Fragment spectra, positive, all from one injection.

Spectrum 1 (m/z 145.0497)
85.0286  100.0 C4H5O2+ (C2H4O2 lost) / 69.0339  38.3 C4H5O+ (C2H4O3 lost) / 121.9664  25.9 / 97.0286  25.6 C5H5O2+ (CH4O2 lost) / 99.0442  22.9 C5H7O2+ (CH2O2 lost) /
57.0341  13.1 C3H5O+ (C3H4O3 lost) / 127.0391  10.6 C6H7O3+ (H2O lost) / 55.0184  10.4 C3H3O+ (C3H6O3 lost) / 81.0338  6.6 C5H5O+ (CH2O2 + H2O lost) / 84.9599  6.3
Call: The ion is C6H9O4+. (p = 1.00). RT 0.7 min.

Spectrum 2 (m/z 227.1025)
116.0708  100.0 C5H10NO2+ / 84.0446  65.3 C4H6NO+ / 70.0655  30.5 C4H8N+ pyrrolinium (proline/pyrrolidine immonium) / 227.1035  22.4 precursor / 209.0926  20.1 C10H13N2O3+ (H2O lost) /
181.0971  14.6 C9H13N2O2+ (CH2O2 lost)
Call: [M+H]+ of PyroGlu-Pro (C10H14N2O4); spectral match. O=C1CCC(C(=O)N2CCCC2C(=O)O)N1. RT 0.5 min.

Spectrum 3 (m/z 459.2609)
70.0655  100.0 C4H8N+ / 263.1392  34.2 C14H19N2O3+ / 169.1338  31.3 C9H17N2O+ / 197.1290  30.2 C10H17N2O2+ / 360.1928  24.7 C19H26N3O4+ (C5H9NO lost) /
72.0811  13.3 C4H10N+ / 126.0553  11.1 C6H8NO2+ / 98.0602  9.5 C5H8NO+ / 198.1328  3.0 / 284.2368  2.8
Call: Likely formula C24H34N4O5 ([M+H]+, ion C24H35N4O5+). (p = 0.98). RT 2.9 min.
Structure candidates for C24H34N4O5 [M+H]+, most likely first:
- CC(C)C(N)C(=O)N1CCCC1C(=O)N1CCCC1C(=O)NC(Cc1ccccc1)C(=O)O (in silico) (22%)
- something else (78%)

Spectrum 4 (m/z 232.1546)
85.0286  100.0 C4H5O2+ / 232.1548  36.6 precursor / 173.0812  17.6 C8H13O4+ (C3H9N lost) / 60.0813  9.3 C3H10N+ / 86.0320  3.2 /
144.1018  2.1 C7H14NO2+ (C4H8O2 lost)
Call: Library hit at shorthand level: CAR 4:0 | C11H21NO4 | [M+H]+. RT 0.6 min.

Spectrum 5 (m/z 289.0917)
127.0391  100.0 C6H7O3+ / 99.0442  13.7 C5H7O2+ / 109.0286  11.4 C6H5O2+ / 81.0336  10.7 C5H5O+ / 253.0703  5.3 C12H13O6+ (2 H2O lost) /
85.0286  5.1 C4H5O2+ / 199.0605  4.6 C9H11O5+ (C3H6O3 lost) / 97.0286  4.4 C5H5O2+ / 92.8799  4.2 / 53.0391  4.1 C4H5+
Call: The ion is C12H17O8+. (p = 1.00). RT 1.1 min.

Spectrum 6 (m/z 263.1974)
174.1493  100.0 C9H20NO2+ (C3H7NO2 lost) / 130.0867  45.0 C6H12NO2+ / 156.1385  25.7 C9H18NO+ / 263.1970  21.9 precursor / 70.0655  17.1 C4H8N+ /
98.0965  8.8 C6H12N+ / 90.8731  6.6 / 116.1069  6.4 C6H14NO+ / 72.0449  5.9 C3H6NO+
Call: Likely formula C12H26N2O4 ([M+H]+, ion C12H27N2O4+). (p = 0.97). RT 0.5 min.

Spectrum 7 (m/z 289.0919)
127.0391  100.0 C6H7O3+ / 109.0288  22.1 C6H5O2+ / 99.0442  12.3 C5H7O2+ / 97.0287  11.8 C5H5O2+ / 81.0336  11.6 C5H5O+ /
85.0285  8.8 C4H5O2+ / 289.0926  6.4 precursor / 69.0339  6.0 C4H5O+ / 128.0419  5.9 / 184.9330  4.9
Call: The ion is C12H17O8+. (p = 1.00). RT 0.6 min.

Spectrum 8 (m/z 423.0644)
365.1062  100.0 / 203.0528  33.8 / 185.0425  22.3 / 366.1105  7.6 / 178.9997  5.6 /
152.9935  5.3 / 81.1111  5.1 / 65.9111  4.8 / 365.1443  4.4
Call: Not annotated. RT 0.6 min.

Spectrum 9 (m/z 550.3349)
550.3351  100.0 precursor / 239.1506  89.5 C11H19N4O2+ / 72.0811  70.0 C4H10N+ / 136.0759  52.9 C8H10NO+ / 256.1772  20.4 C11H22N5O2+ /
70.0655  20.0 C4H8N+ / 437.2516  19.6 C20H33N6O5+ / 115.0868  16.4 C5H11N2O+ / 274.1877  15.7 C11H24N5O3+ / 295.1657  13.8 C15H23N2O4+
Call: Likely formula C26H43N7O6 ([M+H]+, ion C26H44N7O6+). (p = 0.99). RT 2.4 min.
Structure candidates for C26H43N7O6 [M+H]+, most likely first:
- CC(C)CC(NC(=O)C(Cc1ccc(O)cc1)NC(=O)C(CCCN=C(N)N)NC(=O)C(N)C(C)C)C(=O)O (12%)
- CCC(C)C(NC(=O)C(Cc1ccc(O)cc1)NC(=O)C(CCCNC(=N)N)NC(=O)C(N)C(C)C)C(=O)O (in silico) (3%)
- something else (85%)

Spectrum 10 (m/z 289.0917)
127.0390  100.0 C6H7O3+ / 109.0287  21.1 C6H5O2+ / 85.0286  10.8 C4H5O2+ / 81.0339  10.6 C5H5O+ / 272.2227  9.7 /
99.0441  9.6 / 97.0285  7.8 C5H5O2+ / 223.0611  6.1 / 111.0443  5.3 / 145.0499  4.6 C6H9O4+
Call: Tentative: 2-methyl-3-[(2S,3R,4S,5S,6R)-3,4,5-trihydroxy-6-(hydroxymethyl)oxan-2-yl]oxypyran-4-one (C12H16O8, [M+H]+), Cc1occc(=O)c1OC1OC(CO)C(O)C(O)C1O, or a close isomer. RT 2.6 min.

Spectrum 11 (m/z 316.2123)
102.0915  100.0 C5H12NO+ / 316.2116  43.1 precursor / 123.1170  24.3 C9H15+ / 81.0700  6.3 C6H9+ / 62.0604  5.9 C2H8NO+ /
115.0393  3.8 / 209.8494  3.8 / 278.7690  3.7 / 128.1071  3.5 / 198.2340  3.2
Call: Likely formula C16H29NO5 ([M+H]+, ion C16H30NO5+). Class: Fatty Acyls. (p = 0.89). RT 2.0 min.
Structure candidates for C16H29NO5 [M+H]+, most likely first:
- COC(=O)CCC(=O)OCCN1C(C)(C)CC(O)CC1(C)C (11%)
- CC1(C)CC(OC(=O)CCCC(=O)O)CC(C)(C)N1CCO (in silico) (3%)
- COC(=O)CCC(=O)OC1CC(C)(C)N(CCO)C(C)(C)C1 (in silico) (3%)
- something else (83%)

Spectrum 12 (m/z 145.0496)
85.0286  100.0 C4H5O2+ (C2H4O2 lost) / 69.0339  38.1 C4H5O+ (C2H4O3 lost) / 121.9663  25.8 / 97.0286  25.0 C5H5O2+ (CH4O2 lost) / 99.0442  20.0 C5H7O2+ (CH2O2 lost) /
57.0341  12.2 C3H5O+ (C3H4O3 lost) / 55.0184  11.4 C3H3O+ (C3H6O3 lost) / 127.0392  10.4 C6H7O3+ (H2O lost) / 81.0338  5.7 C5H5O+ (CH2O2 + H2O lost) / 84.9599  5.2
Call: The ion is C6H9O4+. (p = 1.00). RT 1.2 min.

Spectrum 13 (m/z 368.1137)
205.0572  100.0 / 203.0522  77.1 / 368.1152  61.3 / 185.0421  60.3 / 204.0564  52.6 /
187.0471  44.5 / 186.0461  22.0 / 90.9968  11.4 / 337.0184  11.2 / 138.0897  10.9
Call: Not annotated. RT 2.2 min.

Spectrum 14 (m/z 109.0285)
81.0338  100.0 C5H5O+ (CO lost) / 53.0392  47.1 C4H5+ (C2O2 lost) / 109.0286  41.6 precursor / 81.0701  6.1 / 67.0547  4.3 /
79.0545  3.6 / 55.0183  3.5 / 105.0031  2.4 / 53.0028  2.3 / 82.0370  2.2
Call: The ion is C6H5O2+. (p = 1.00). RT 0.7 min.
Structure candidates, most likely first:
- 1,4-benzoquinone, O=C1C=CC(=O)C=C1 as [M+H]+ (27%)
- 5-Hydroxymethyl-2-furancarboxaldehyde, O=Cc1ccc(CO)o1 as [M+H-H2O]+ (10%)
- 1,2-Benzoquinone, O=C1C=CC=CC1=O as [M+H]+ (6%)
- something else (57%)

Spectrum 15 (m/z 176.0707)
176.0709  100.0 precursor / 130.0652  66.7 C9H8N+ (CH2O2 lost) / 158.0603  43.9 C10H8NO+ (H2O lost) / 148.0749  6.3 C9H10NO+ (CO lost) / 131.0687  4.7 /
146.9616  4.1 / 159.0640  3.0 / 128.9503  1.9 / 87.0251  1.4 / 105.8482  1.3
Call: Likely formula C10H9NO2 ([M+H]+, ion C10H10NO2+). (p = 0.95). RT 0.9 min.

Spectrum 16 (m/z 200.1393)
86.0966  100.0 C5H12N+ / 155.1182  29.8 C8H15N2O+ (CH3NO lost) / 138.0916  23.6 C8H12NO+ (CH6N2O lost) / 141.1023  22.1 C7H13N2O+ (C2H5NO lost) / 87.0555  13.1 C3H7N2O+ /
98.0238  10.3 C4H4NO2+ / 183.1130  8.1 C9H15N2O2+ (NH3 lost) / 113.1074  7.7 C6H13N2+ (C3H5NO2 lost) / 200.1401  5.5 precursor / 74.0968  3.3
Call: Ion formula probably C9H18N3O2+. (p = 0.90). RT 3.2 min.

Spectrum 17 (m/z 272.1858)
85.0286  100.0 C4H5O2+ / 272.1859  60.2 precursor / 213.1124  21.8 C11H17O4+ (C3H9N lost) / 60.0812  9.3 C3H10N+ / 83.0856  7.1 C6H11+ /
111.0804  4.4 C7H11O+ / 86.0318  2.6
Call: acylcarnitine; CAR 7:1; C14H25NO4; [M+H]+. RT 2.7 min.

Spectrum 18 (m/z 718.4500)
84.0810  100.0 C5H10N+ / 70.0655  52.7 C4H8N+ / 233.1288  46.4 C13H17N2O2+ / 129.1023  36.7 C6H13N2O+ / 197.1651  36.1 C11H21N2O+ /
378.2032  23.9 / 136.0758  21.8 C8H10NO+ / 341.2539  19.8 C15H31N7O2+• / 261.1238  18.9 C14H17N2O3+ / 323.2444  15.3
Call: Likely formula C36H59N7O8 ([M+H]+, ion C36H60N7O8+). (p = 0.99). RT 2.9 min.

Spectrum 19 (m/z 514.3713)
514.3717  100.0 precursor / 86.0966  55.8 C5H12N+ / 401.2894  38.5 / 199.1807  24.7 C11H23N2O+ / 271.1762  24.5 C12H23N4O3+ /
175.1190  22.6 C6H15N4O2+ / 70.0657  14.8 C4H8N+ / 112.0874  10.6 C5H10N3+ / 253.1673  7.5 C14H23NO3+• / 383.2784  7.2
Call: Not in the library, but it fragments like IIR (CCC(C)C(N)C(=O)NC(C(=O)NC(CCCN=C(N)N)C(=O)O)C(C)CC) offset by +113.0841 = +C6H11NO. 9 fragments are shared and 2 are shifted. That gives C24H47N7O5 ([M+H]+). The formula is firmer than the structure. RT 2.9 min.

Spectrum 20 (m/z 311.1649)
161.0964  100.0 C11H13O+ / 135.0443  90.1 C8H7O2+ / 311.1653  63.8 precursor / 177.0554  10.4 C10H9O3+ / 273.0300  8.3 /
111.9107  6.7 / 90.9815  6.7 / 72.0340  6.2
Call: [M+H]+ of C20H22O3: Avobenzone, COc1ccc(C(=O)CC(=O)c2ccc(C(C)(C)C)cc2)cc1, or an isomer much like it. (p = 0.93). RT 3.1 min.
Structure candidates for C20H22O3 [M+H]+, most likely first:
- Avobenzone, COc1ccc(C(=O)CC(=O)c2ccc(C(C)(C)C)cc2)cc1 (48%)
- something else (52%)

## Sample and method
Instrument: Q Exactive
Preparation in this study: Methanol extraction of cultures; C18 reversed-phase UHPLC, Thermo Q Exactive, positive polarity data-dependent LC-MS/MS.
Run type: medium control
Study: Cheese culture extracts 20190516
